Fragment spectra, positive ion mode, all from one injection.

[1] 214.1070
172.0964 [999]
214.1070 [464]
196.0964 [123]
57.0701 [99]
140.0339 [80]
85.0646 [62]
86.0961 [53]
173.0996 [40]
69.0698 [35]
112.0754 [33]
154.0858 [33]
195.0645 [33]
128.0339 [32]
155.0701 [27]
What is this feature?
The ion is C10H16NO4+. RT 8.0 min.
Fragment ions: m/z 57.0701 C4H9+; m/z 85.0646 C5H9O+; m/z 86.0961 C5H12N+; m/z 140.0339 C6H6NO3+; m/z 172.0964 C8H14NO3+; m/z 196.0964 C10H14NO3+; m/z 214.1070 C10H16NO4+ (precursor)

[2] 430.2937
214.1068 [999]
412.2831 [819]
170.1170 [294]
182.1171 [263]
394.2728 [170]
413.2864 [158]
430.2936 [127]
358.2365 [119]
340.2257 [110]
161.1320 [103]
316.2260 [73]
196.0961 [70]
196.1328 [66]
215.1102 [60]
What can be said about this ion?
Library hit: CCC(C)c1c(O)c(C(=O)C2C3C(C)CC(C)CC3C=CC2C2(C)OC2C)c(O)n1C; C26H39NO4; [M+H]+. RT 8.0 min.
Fragment ions: m/z 161.1320 C12H17+; m/z 170.1170 C9H16NO2+; m/z 182.1171 C10H16NO2+; m/z 196.0961 C10H14NO3+; m/z 196.1328 C11H18NO2+; m/z 214.1068 C10H16NO4+; m/z 316.2260 C20H30NO2+; m/z 340.2257 C22H30NO2+; m/z 358.2365 C22H32NO3+; m/z 394.2728 C26H36NO2+; m/z 412.2831 C26H38NO3+; m/z 430.2936 C26H40NO4+ (precursor)

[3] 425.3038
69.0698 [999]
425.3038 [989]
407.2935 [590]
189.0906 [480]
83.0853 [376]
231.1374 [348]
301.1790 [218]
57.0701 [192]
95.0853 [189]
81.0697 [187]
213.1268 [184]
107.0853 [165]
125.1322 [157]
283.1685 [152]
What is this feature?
The ion is C28H41O3+. RT 8.0 min.
Fragment ions: m/z 57.0701 C4H9+; m/z 69.0698 C5H9+; m/z 81.0697 C6H9+; m/z 83.0853 C6H11+; m/z 95.0853 C7H11+; m/z 107.0853 C8H11+; m/z 125.1322 C9H17+; m/z 189.0906 C12H13O2+; m/z 213.1268 C15H17O+; m/z 231.1374 C15H19O2+; m/z 283.1685 C19H23O2+; m/z 301.1790 C19H25O3+; m/z 407.2935 C28H39O2+; m/z 425.3038 C28H41O3+ (precursor)

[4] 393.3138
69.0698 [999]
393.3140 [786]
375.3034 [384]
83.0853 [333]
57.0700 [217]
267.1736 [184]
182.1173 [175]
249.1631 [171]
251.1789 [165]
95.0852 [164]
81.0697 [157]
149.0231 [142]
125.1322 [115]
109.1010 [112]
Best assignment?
The ion is C28H41O+. RT 8.0 min.
Fragment ions: m/z 57.0700 C4H9+; m/z 69.0698 C5H9+; m/z 81.0697 C6H9+; m/z 83.0853 C6H11+; m/z 95.0852 C7H11+; m/z 109.1010 C8H13+; m/z 125.1322 C9H17+; m/z 249.1631 C19H21+; m/z 251.1789 C19H23+; m/z 267.1736 C19H23O+; m/z 375.3034 C28H39+; m/z 393.3140 C28H41O+ (precursor)

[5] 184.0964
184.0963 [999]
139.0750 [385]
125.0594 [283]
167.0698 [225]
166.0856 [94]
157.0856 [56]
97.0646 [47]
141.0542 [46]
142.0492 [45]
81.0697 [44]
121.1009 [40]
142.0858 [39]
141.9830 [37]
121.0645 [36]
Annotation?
The ion is C9H14NO3+. RT 8.0 min.
Fragment ions: m/z 81.0697 C6H9+; m/z 97.0646 C6H9O+; m/z 121.0645 C8H9O+; m/z 125.0594 C7H9O2+; m/z 139.0750 C8H11O2+; m/z 141.0542 C7H9O3+; m/z 142.0492 C6H8NO3+; m/z 142.0858 C7H12NO2+; m/z 157.0856 C8H13O3+; m/z 166.0856 C9H12NO2+; m/z 167.0698 C9H11O3+; m/z 184.0963 C9H14NO3+ (precursor)

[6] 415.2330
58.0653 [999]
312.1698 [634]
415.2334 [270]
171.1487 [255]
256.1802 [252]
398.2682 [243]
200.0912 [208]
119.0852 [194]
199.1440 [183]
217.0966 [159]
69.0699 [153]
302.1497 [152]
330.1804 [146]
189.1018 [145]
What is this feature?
Formula C22H30N4O4, ion [M+H]+. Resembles Tentoxin (CC(C)CC1NC(=O)C(C)N(C)C(=O)CNC(=O)C(=Cc2ccccc2)N(C)C1=O) but not peak for peak; possibly an isomer. (Organic acids and derivatives > Carboxylic acids and derivatives). RT 8.0 min.
Fragment ions: m/z 58.0653 C3H8N+; m/z 69.0699 C5H9+; m/z 171.1487 C9H19N2O+; m/z 189.1018 C11H13N2O+; m/z 199.1440 C10H19N2O2+; m/z 217.0966 C12H13N2O2+; m/z 256.1802 C16H22N3+; m/z 302.1497 C16H20N3O3+; m/z 312.1698 C18H22N3O2+; m/z 330.1804 C18H24N3O3+; m/z 415.2334 C22H31N4O4+ (precursor)

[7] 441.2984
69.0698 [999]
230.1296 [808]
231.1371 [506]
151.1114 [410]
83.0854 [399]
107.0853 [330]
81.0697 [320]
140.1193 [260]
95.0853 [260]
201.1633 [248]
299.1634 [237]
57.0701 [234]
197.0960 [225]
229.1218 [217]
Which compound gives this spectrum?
Ion formula probably C28H41O4+. RT 8.0 min.
Fragment ions: m/z 57.0701 C4H9+; m/z 69.0698 C5H9+; m/z 81.0697 C6H9+; m/z 83.0854 C6H11+; m/z 95.0853 C7H11+; m/z 107.0853 C8H11+; m/z 151.1114 C10H15O+; m/z 197.0960 C14H13O+; m/z 201.1633 C15H21+; m/z 229.1218 C15H17O2+; m/z 230.1296 C15H18O2+•; m/z 231.1371 C15H19O2+; m/z 299.1634 C19H23O3+

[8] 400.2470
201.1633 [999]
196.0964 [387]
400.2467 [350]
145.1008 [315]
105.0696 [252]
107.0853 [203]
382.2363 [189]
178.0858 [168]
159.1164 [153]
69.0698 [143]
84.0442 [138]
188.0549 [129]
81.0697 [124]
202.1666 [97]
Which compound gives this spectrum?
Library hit: Altersetin; C24H33NO4; [M+H]+; CC=CC=CC1C=CC2CC(C)CCC2C1(C)C(O)=C1C(=O)C(C(C)O)N=C1O. The isomer CC=CC=CC1C=CC2CC(C)CCC2C1(C)C(=O)c1c(O)[nH]c(C(C)O)c1O fits about as well. (Organoheterocyclic compounds > Pyrrolines). RT 8.0 min.
Fragment ions: m/z 81.0697 C6H9+; m/z 84.0442 C4H6NO+; m/z 105.0696 C8H9+; m/z 107.0853 C8H11+; m/z 145.1008 C11H13+; m/z 159.1164 C12H15+; m/z 178.0858 C10H12NO2+; m/z 196.0964 C10H14NO3+; m/z 201.1633 C15H21+; m/z 382.2363 C24H32NO3+; m/z 400.2467 C24H34NO4+ (precursor)

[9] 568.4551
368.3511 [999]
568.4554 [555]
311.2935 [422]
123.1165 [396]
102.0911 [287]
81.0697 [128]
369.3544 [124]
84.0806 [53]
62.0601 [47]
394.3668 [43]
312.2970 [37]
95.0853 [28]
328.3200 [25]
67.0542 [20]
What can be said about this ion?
C33H62NO6+; most likely C33H61NO6 as [M+H]+. No structure assigned. Class: Fatty Acyls. RT 8.1 min.
Candidates for C33H61NO6 [M+H]+, with the chance of each: CCCCCCCCCCCCCCCCCC(=O)OCCN1C(C)(C)CC(OC(=O)CCC(=O)O)CC1(C)C (in silico): 0.22; something else: 0.78
Fragment ions: m/z 62.0601 C2H8NO+; m/z 81.0697 C6H9+; m/z 84.0806 C5H10N+; m/z 102.0911 C5H12NO+; m/z 123.1165 C9H15+; m/z 311.2935 C20H39O2+; m/z 368.3511 C23H46NO2+; m/z 394.3668 C25H48NO2+; m/z 568.4554 C33H62NO6+ (precursor)

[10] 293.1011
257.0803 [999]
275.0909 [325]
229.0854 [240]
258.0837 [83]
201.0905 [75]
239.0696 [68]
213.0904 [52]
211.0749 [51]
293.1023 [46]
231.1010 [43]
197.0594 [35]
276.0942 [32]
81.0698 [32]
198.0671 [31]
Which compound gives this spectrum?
Level 2: Altenuene | C15H16O6 | [M+H]+ | COc1cc(O)c2c(c1)C1=CC(O)C(O)CC1(C)OC2=O Regioisomers cannot be ruled out by MS2. Belongs to Organoheterocyclic compounds > Benzopyrans. RT 8.1 min.
Fragment ions: m/z 197.0594 C13H9O2+; m/z 201.0905 C13H13O2+; m/z 211.0749 C14H11O2+; m/z 213.0904 C14H13O2+; m/z 229.0854 C14H13O3+; m/z 231.1010 C14H15O3+; m/z 239.0696 C15H11O3+; m/z 257.0803 C15H13O4+; m/z 275.0909 C15H15O5+; m/z 293.1023 C15H17O6+ (precursor)

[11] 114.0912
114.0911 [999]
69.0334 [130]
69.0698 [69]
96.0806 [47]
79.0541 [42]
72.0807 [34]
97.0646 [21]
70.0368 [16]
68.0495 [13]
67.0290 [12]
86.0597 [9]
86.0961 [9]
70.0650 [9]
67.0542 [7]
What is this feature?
The ion is C6H12NO+. RT 8.1 min.
Fragment ions: m/z 67.0542 C5H7+; m/z 68.0495 C4H6N+; m/z 69.0334 C4H5O+; m/z 69.0698 C5H9+; m/z 70.0650 C4H8N+; m/z 72.0807 C4H10N+; m/z 79.0541 C6H7+; m/z 86.0597 C4H8NO+; m/z 86.0961 C5H12N+; m/z 96.0806 C6H10N+; m/z 97.0646 C6H9O+; m/z 114.0911 C6H12NO+ (precursor)

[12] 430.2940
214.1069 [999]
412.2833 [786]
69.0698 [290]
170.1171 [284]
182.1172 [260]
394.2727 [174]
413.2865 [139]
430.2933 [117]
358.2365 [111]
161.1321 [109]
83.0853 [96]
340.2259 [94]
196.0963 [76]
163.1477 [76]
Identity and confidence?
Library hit: CCC(C)c1c(O)c(C(=O)C2C3C(C)CC(C)CC3C=CC2C2(C)OC2C)c(O)n1C; C26H39NO4; [M+H]+. Isomers are not excluded. RT 8.1 min.
Fragment ions: m/z 69.0698 C5H9+; m/z 161.1321 C12H17+; m/z 163.1477 C12H19+; m/z 170.1171 C9H16NO2+; m/z 182.1172 C10H16NO2+; m/z 196.0963 C10H14NO3+; m/z 214.1069 C10H16NO4+; m/z 340.2259 C22H30NO2+; m/z 358.2365 C22H32NO3+; m/z 394.2727 C26H36NO2+; m/z 412.2833 C26H38NO3+; m/z 430.2933 C26H40NO4+ (precursor)

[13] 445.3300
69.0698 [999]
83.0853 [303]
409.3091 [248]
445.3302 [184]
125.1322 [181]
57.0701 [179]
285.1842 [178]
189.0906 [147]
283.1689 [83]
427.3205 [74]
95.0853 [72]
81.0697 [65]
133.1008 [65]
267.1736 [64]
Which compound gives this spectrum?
The ion is C28H45O4+. RT 8.2 min.
Fragment ions: m/z 57.0701 C4H9+; m/z 69.0698 C5H9+; m/z 81.0697 C6H9+; m/z 83.0853 C6H11+; m/z 95.0853 C7H11+; m/z 125.1322 C9H17+; m/z 133.1008 C10H13+; m/z 189.0906 C12H13O2+; m/z 285.1842 C19H25O2+; m/z 409.3091 C28H41O2+; m/z 427.3205 C28H43O3+; m/z 445.3302 C28H45O4+ (precursor)

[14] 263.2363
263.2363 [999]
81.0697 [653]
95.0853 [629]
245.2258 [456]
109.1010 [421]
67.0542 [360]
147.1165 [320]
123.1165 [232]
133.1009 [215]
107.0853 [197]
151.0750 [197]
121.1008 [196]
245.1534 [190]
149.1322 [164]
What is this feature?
The ion is C18H31O+. Class: Fatty Acyls. May be an in-source fragment. RT 8.2 min.
Fragment ions: m/z 67.0542 C5H7+; m/z 81.0697 C6H9+; m/z 95.0853 C7H11+; m/z 107.0853 C8H11+; m/z 109.1010 C8H13+; m/z 121.1008 C9H13+; m/z 123.1165 C9H15+; m/z 133.1009 C10H13+; m/z 147.1165 C11H15+; m/z 149.1322 C11H17+; m/z 245.2258 C18H29+; m/z 263.2363 C18H31O+ (precursor)

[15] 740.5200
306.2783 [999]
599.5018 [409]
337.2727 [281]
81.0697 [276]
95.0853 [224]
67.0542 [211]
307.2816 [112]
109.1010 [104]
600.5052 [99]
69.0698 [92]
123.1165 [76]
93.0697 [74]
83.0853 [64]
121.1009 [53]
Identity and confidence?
Lipid: PE 36:4 (C41H74NO8P, [M+H]+). Only the total of carbons and double bonds is known. RT 8.2 min.
Fragment ions: m/z 67.0542 C5H7+; m/z 69.0698 C5H9+; m/z 81.0697 C6H9+; m/z 83.0853 C6H11+; m/z 93.0697 C7H9+; m/z 95.0853 C7H11+; m/z 109.1010 C8H13+; m/z 121.1009 C9H13+; m/z 123.1165 C9H15+; m/z 306.2783 C20H36NO+; m/z 337.2727 C21H37O3+; m/z 599.5018 C39H67O4+

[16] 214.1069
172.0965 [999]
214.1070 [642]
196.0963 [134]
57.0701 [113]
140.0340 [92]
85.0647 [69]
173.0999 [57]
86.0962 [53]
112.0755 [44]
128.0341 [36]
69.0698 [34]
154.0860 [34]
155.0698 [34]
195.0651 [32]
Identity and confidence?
The ion is C10H16NO4+. May be an in-source fragment of scan 12. RT 8.2 min.
Fragment ions: m/z 57.0701 C4H9+; m/z 85.0647 C5H9O+; m/z 86.0962 C5H12N+; m/z 112.0755 C6H10NO+; m/z 140.0340 C6H6NO3+; m/z 172.0965 C8H14NO3+; m/z 196.0963 C10H14NO3+; m/z 214.1070 C10H16NO4+ (precursor)

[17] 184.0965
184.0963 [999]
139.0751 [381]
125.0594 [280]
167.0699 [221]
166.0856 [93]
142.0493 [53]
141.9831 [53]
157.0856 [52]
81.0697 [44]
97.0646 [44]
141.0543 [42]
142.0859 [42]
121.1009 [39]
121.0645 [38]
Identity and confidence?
The ion is C9H14NO3+. RT 8.2 min.
Fragment ions: m/z 81.0697 C6H9+; m/z 97.0646 C6H9O+; m/z 121.0645 C8H9O+; m/z 125.0594 C7H9O2+; m/z 139.0751 C8H11O2+; m/z 141.0543 C7H9O3+; m/z 142.0493 C6H8NO3+; m/z 142.0859 C7H12NO2+; m/z 157.0856 C8H13O3+; m/z 166.0856 C9H12NO2+; m/z 167.0699 C9H11O3+; m/z 184.0963 C9H14NO3+ (precursor)

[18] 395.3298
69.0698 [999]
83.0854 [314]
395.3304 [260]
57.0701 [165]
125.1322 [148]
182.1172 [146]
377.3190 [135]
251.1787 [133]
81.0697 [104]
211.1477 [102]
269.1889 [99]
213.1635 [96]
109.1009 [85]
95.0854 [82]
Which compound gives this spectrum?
C28H43O+; most likely C28H42O as [M+H]+. No structure assigned. Class: Steroids and steroid derivatives. RT 8.2 min.
Candidates, with the chance of each: CC(C)C(C)C=CC(C)C1CC=C2C3=C(CCC21C)C1(C)CCC(O)CC1=CC3 as [M+H]+: 0.34; Cerevisterol, CC(C)C(C)C=CC(C)C1CCC2C3=CC(O)C4(O)CC(O)CCC4(C)C3CCC21C as [M+H-2H2O]+: 0.14; something else: 0.52
Fragment ions: m/z 57.0701 C4H9+; m/z 69.0698 C5H9+; m/z 81.0697 C6H9+; m/z 83.0854 C6H11+; m/z 95.0854 C7H11+; m/z 109.1009 C8H13+; m/z 125.1322 C9H17+; m/z 211.1477 C16H19+; m/z 213.1635 C16H21+; m/z 251.1787 C19H23+; m/z 269.1889 C19H25O+; m/z 377.3190 C28H41+; m/z 395.3304 C28H43O+ (precursor)

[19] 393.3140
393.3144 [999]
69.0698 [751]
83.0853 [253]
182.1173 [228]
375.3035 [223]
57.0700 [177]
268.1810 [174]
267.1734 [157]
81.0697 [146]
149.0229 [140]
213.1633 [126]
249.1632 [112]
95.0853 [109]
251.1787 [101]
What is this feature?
The ion is C28H41O+. Class: Steroids and steroid derivatives. RT 8.2 min.
Fragment ions: m/z 57.0700 C4H9+; m/z 69.0698 C5H9+; m/z 81.0697 C6H9+; m/z 83.0853 C6H11+; m/z 95.0853 C7H11+; m/z 213.1633 C16H21+; m/z 249.1632 C19H21+; m/z 251.1787 C19H23+; m/z 267.1734 C19H23O+; m/z 268.1810 C19H24O+•; m/z 375.3035 C28H39+; m/z 393.3144 C28H41O+ (precursor)

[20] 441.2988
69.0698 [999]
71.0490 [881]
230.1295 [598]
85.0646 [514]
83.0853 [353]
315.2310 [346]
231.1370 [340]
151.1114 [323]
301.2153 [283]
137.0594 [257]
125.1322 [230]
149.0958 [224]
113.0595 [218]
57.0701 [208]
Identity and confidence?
The ion is C28H41O4+. RT 8.2 min.
Fragment ions: m/z 57.0701 C4H9+; m/z 69.0698 C5H9+; m/z 71.0490 C4H7O+; m/z 83.0853 C6H11+; m/z 85.0646 C5H9O+; m/z 113.0595 C6H9O2+; m/z 125.1322 C9H17+; m/z 137.0594 C8H9O2+; m/z 149.0958 C10H13O+; m/z 151.1114 C10H15O+; m/z 230.1295 C15H18O2+•; m/z 231.1370 C15H19O2+; m/z 301.2153 C20H29O2+; m/z 315.2310 C21H31O2+

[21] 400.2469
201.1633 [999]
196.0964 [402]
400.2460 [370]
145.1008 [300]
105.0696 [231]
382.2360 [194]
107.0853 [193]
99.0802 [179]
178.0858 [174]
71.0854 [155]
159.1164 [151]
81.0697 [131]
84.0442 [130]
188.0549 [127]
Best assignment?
Level 3: C24H33NO4 | [M+H]+ | Altersetin or isomer | CC=CC=CC1C=CC2CC(C)CCC2C1(C)C(O)=C1C(=O)C(C(C)O)N=C1O Ambiguous: CC=CC=CC1C=CC2CC(C)CCC2C1(C)C(=O)c1c(O)[nH]c(C(C)O)c1O fits too. Compound class: Organoheterocyclic compounds / Pyrrolines. RT 8.2 min.
Fragment ions: m/z 81.0697 C6H9+; m/z 84.0442 C4H6NO+; m/z 105.0696 C8H9+; m/z 107.0853 C8H11+; m/z 145.1008 C11H13+; m/z 159.1164 C12H15+; m/z 178.0858 C10H12NO2+; m/z 196.0964 C10H14NO3+; m/z 201.1633 C15H21+; m/z 382.2360 C24H32NO3+; m/z 400.2460 C24H34NO4+ (precursor)

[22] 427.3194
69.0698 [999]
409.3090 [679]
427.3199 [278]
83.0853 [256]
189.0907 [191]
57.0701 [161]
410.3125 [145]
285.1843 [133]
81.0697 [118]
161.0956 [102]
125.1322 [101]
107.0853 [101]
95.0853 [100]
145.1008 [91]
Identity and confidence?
C28H43O3+; most likely C28H42O3 as [M+H]+. No structure assigned. Class: Steroids and steroid derivatives. RT 8.2 min.
Candidates for C28H42O3 [M+H]+, with the chance of each: 5,8-Epidioxyergosta-6,9(11),22-trien-3-ol, CC(C)C(C)C=CC(C)C1CCC2C34C=CC5(CC(O)CCC5(C)C3=CCC12C)OO4: 0.07; CC(C)C(C)C=CC(C)C1CCC2C3C(=O)C4OC45CC(O)CCC5(C)C3=CCC12C: 0.06; something else: 0.87
Fragment ions: m/z 57.0701 C4H9+; m/z 69.0698 C5H9+; m/z 81.0697 C6H9+; m/z 83.0853 C6H11+; m/z 95.0853 C7H11+; m/z 107.0853 C8H11+; m/z 125.1322 C9H17+; m/z 145.1008 C11H13+; m/z 161.0956 C11H13O+; m/z 189.0907 C12H13O2+; m/z 285.1843 C19H25O2+; m/z 409.3090 C28H41O2+; m/z 427.3199 C28H43O3+ (precursor)

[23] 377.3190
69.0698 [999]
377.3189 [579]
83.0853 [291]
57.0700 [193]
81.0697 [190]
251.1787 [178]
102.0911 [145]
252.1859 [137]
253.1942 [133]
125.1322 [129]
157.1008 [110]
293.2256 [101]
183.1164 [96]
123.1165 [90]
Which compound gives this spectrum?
The ion is C28H41+. Class: Steroids and steroid derivatives. RT 8.2 min.
Fragment ions: m/z 57.0700 C4H9+; m/z 69.0698 C5H9+; m/z 81.0697 C6H9+; m/z 83.0853 C6H11+; m/z 123.1165 C9H15+; m/z 125.1322 C9H17+; m/z 157.1008 C12H13+; m/z 183.1164 C14H15+; m/z 251.1787 C19H23+; m/z 252.1859 C19H24+•; m/z 253.1942 C19H25+; m/z 293.2256 C22H29+; m/z 377.3189 C28H41+ (precursor)

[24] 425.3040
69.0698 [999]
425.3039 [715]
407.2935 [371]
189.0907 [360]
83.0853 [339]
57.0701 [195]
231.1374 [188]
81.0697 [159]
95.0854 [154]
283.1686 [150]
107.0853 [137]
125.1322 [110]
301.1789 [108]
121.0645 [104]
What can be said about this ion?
The ion is C28H41O3+. RT 8.3 min.
Fragment ions: m/z 57.0701 C4H9+; m/z 69.0698 C5H9+; m/z 81.0697 C6H9+; m/z 83.0853 C6H11+; m/z 95.0854 C7H11+; m/z 107.0853 C8H11+; m/z 121.0645 C8H9O+; m/z 125.1322 C9H17+; m/z 189.0907 C12H13O2+; m/z 231.1374 C15H19O2+; m/z 283.1686 C19H23O2+; m/z 301.1789 C19H25O3+; m/z 407.2935 C28H39O2+; m/z 425.3039 C28H41O3+ (precursor)

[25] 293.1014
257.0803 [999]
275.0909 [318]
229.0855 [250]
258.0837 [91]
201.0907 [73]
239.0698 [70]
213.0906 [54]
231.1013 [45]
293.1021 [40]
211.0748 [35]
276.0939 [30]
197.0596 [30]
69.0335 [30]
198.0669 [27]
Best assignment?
[M+H]+ of Altenuene (C15H16O6); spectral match. COc1cc(O)c2c(c1)C1=CC(O)C(O)CC1(C)OC2=O. Compound class: Organoheterocyclic compounds / Benzopyrans. RT 8.3 min.
Fragment ions: m/z 69.0335 C4H5O+; m/z 197.0596 C13H9O2+; m/z 201.0907 C13H13O2+; m/z 211.0748 C14H11O2+; m/z 213.0906 C14H13O2+; m/z 229.0855 C14H13O3+; m/z 231.1013 C14H15O3+; m/z 239.0698 C15H11O3+; m/z 257.0803 C15H13O4+; m/z 275.0909 C15H15O5+; m/z 293.1021 C15H17O6+ (precursor)

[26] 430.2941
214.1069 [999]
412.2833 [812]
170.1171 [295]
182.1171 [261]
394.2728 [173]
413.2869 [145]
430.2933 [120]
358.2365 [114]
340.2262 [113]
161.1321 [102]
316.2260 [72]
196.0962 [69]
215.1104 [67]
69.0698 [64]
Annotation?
[M+H]+ of C26H39NO4; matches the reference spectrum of C1=CC2CC(C)CC(C)C2C(C(=O)c2c(O)c(C(C)CC)n(C)c2O)C1C1(C)OC1C. Regioisomers cannot be ruled out by MS2. RT 8.3 min.
Fragment ions: m/z 69.0698 C5H9+; m/z 161.1321 C12H17+; m/z 170.1171 C9H16NO2+; m/z 182.1171 C10H16NO2+; m/z 196.0962 C10H14NO3+; m/z 214.1069 C10H16NO4+; m/z 316.2260 C20H30NO2+; m/z 340.2262 C22H30NO2+; m/z 358.2365 C22H32NO3+; m/z 394.2728 C26H36NO2+; m/z 412.2833 C26H38NO3+; m/z 430.2933 C26H40NO4+ (precursor)

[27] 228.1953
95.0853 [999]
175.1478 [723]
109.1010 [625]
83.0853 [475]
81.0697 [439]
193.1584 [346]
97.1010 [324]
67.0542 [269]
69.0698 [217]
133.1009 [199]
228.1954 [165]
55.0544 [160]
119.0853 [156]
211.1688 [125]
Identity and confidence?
The ion is C13H26NO2+. Class: Fatty Acyls. RT 8.4 min.
Fragment ions: m/z 55.0544 C4H7+; m/z 67.0542 C5H7+; m/z 69.0698 C5H9+; m/z 81.0697 C6H9+; m/z 83.0853 C6H11+; m/z 95.0853 C7H11+; m/z 97.1010 C7H13+; m/z 109.1010 C8H13+; m/z 119.0853 C9H11+; m/z 133.1009 C10H13+; m/z 175.1478 C13H19+; m/z 193.1584 C13H21O+; m/z 211.1688 C13H23O2+; m/z 228.1954 C13H26NO2+ (precursor)

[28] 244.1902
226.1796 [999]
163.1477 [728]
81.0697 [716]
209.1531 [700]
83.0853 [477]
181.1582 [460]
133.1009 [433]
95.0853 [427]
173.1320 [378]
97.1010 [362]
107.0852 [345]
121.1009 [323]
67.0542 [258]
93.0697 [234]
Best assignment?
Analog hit: Brassylic acid | O=C(O)CCCCCCCCCCCC(=O)O | [M+H]+ | delta -0.9840 | +HN -O. 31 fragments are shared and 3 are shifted. So [M+H]+ of C13H25NO3. Reads as O replaced by NH (such as acid to amide). The formula is firmer than the structure. RT 8.4 min.
Fragment ions: m/z 67.0542 C5H7+; m/z 81.0697 C6H9+; m/z 83.0853 C6H11+; m/z 93.0697 C7H9+; m/z 95.0853 C7H11+; m/z 97.1010 C7H13+; m/z 107.0852 C8H11+; m/z 121.1009 C9H13+; m/z 163.1477 C12H19+; m/z 173.1320 C13H17+; m/z 181.1582 C12H21O+; m/z 209.1531 C13H21O2+; m/z 226.1796 C13H24NO2+

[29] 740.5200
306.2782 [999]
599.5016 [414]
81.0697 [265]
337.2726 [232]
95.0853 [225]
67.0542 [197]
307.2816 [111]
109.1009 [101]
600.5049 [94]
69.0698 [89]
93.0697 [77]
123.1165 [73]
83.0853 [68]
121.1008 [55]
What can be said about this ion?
Lipid: PE 36:4 (C41H74NO8P, [M+H]+). RT 8.4 min.
Fragment ions: m/z 67.0542 C5H7+; m/z 69.0698 C5H9+; m/z 81.0697 C6H9+; m/z 83.0853 C6H11+; m/z 93.0697 C7H9+; m/z 95.0853 C7H11+; m/z 109.1009 C8H13+; m/z 121.1008 C9H13+; m/z 123.1165 C9H15+; m/z 306.2782 C20H36NO+; m/z 337.2726 C21H37O3+; m/z 599.5016 C39H67O4+

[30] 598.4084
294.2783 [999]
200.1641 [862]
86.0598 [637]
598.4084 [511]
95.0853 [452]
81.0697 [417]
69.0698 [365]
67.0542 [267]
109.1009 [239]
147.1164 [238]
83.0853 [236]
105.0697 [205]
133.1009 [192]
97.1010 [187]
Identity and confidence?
The ion is C36H56NO6+. RT 8.4 min.
Fragment ions: m/z 67.0542 C5H7+; m/z 69.0698 C5H9+; m/z 81.0697 C6H9+; m/z 83.0853 C6H11+; m/z 86.0598 C4H8NO+; m/z 95.0853 C7H11+; m/z 97.1010 C7H13+; m/z 105.0697 C8H9+; m/z 109.1009 C8H13+; m/z 133.1009 C10H13+; m/z 147.1164 C11H15+; m/z 200.1641 C11H22NO2+; m/z 294.2783 C19H36NO+; m/z 598.4084 C36H56NO6+ (precursor)

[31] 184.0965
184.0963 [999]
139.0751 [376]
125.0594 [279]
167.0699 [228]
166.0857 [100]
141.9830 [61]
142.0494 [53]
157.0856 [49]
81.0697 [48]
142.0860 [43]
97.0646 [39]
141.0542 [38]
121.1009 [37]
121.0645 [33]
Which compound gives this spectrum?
The ion is C9H14NO3+. May be an in-source fragment. RT 8.4 min.
Fragment ions: m/z 81.0697 C6H9+; m/z 97.0646 C6H9O+; m/z 121.0645 C8H9O+; m/z 125.0594 C7H9O2+; m/z 139.0751 C8H11O2+; m/z 141.0542 C7H9O3+; m/z 142.0494 C6H8NO3+; m/z 142.0860 C7H12NO2+; m/z 157.0856 C8H13O3+; m/z 166.0857 C9H12NO2+; m/z 167.0699 C9H11O3+; m/z 184.0963 C9H14NO3+ (precursor)

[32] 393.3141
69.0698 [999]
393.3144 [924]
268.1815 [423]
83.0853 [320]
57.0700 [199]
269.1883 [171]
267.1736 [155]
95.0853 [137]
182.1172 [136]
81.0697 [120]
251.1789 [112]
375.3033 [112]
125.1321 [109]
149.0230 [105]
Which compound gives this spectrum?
The ion is C28H41O+. RT 8.4 min.
Fragment ions: m/z 57.0700 C4H9+; m/z 69.0698 C5H9+; m/z 81.0697 C6H9+; m/z 83.0853 C6H11+; m/z 95.0853 C7H11+; m/z 125.1321 C9H17+; m/z 251.1789 C19H23+; m/z 267.1736 C19H23O+; m/z 268.1815 C19H24O+•; m/z 375.3033 C28H39+; m/z 393.3144 C28H41O+ (precursor)

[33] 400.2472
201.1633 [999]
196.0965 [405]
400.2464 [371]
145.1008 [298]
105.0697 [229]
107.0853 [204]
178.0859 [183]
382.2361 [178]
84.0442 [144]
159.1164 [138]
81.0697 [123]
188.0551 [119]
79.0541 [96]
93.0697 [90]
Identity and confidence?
[M+H]+ of C24H33NO4. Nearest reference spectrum Altersetin, CC=CC=CC1C=CC2CC(C)CCC2C1(C)C(O)=C1C(=O)C(C(C)O)N=C1O; the fit is partial, so an isomer is as likely. The spectrum does not separate it from CC=CC=CC1C=CC2CC(C)CCC2C1(C)C(=O)c1c(O)[nH]c(C(C)O)c1O. Class: Pyrrolines. RT 8.4 min.
Fragment ions: m/z 79.0541 C6H7+; m/z 81.0697 C6H9+; m/z 84.0442 C4H6NO+; m/z 93.0697 C7H9+; m/z 105.0697 C8H9+; m/z 107.0853 C8H11+; m/z 145.1008 C11H13+; m/z 159.1164 C12H15+; m/z 178.0859 C10H12NO2+; m/z 196.0965 C10H14NO3+; m/z 201.1633 C15H21+; m/z 382.2361 C24H32NO3+; m/z 400.2464 C24H34NO4+ (precursor)

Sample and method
Species: Alternaria
Instrument: Q Exactive
Sample: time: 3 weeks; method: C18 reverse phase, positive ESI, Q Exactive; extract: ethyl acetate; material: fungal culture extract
Data set: Chemical and Genetic Fungal Diversity
